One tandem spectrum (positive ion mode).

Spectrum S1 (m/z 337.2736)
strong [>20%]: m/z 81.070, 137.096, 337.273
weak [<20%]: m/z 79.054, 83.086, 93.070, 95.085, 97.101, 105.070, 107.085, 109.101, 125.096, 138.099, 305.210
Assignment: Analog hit: FA 18:2 | [M+H]+ | delta +56.0262 | +C3H4O. Likely C21H36O3, observed as [M+H]+. The formula is firmer than the structure. RT = 5.0 min.
Assigned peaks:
m/z 337.273 C21H37O3+ (precursor)
m/z 137.096 C9H13O+
m/z 125.096 C8H13O+
m/z 109.101 C8H13+
m/z 107.085 C8H11+
m/z 105.070 C8H9+
m/z 97.101 C7H13+
m/z 95.085 C7H11+
m/z 93.070 C7H9+
m/z 83.086 C6H11+
m/z 81.070 C6H9+
m/z 79.054 C6H7+

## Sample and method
Organism: Zea mays with Bacillus subtilis
Acquired on: Q-Exactive
Preparation in this study: Plant tissue dissected and extracted with methanol; untargeted LC-MS/MS on a Q-Exactive.
Treatment: Bacillus subtilis inoculation
Extract: methanol
Material: corn plant tissue
Project: Corn-Bacillus Interaction V
Keywords: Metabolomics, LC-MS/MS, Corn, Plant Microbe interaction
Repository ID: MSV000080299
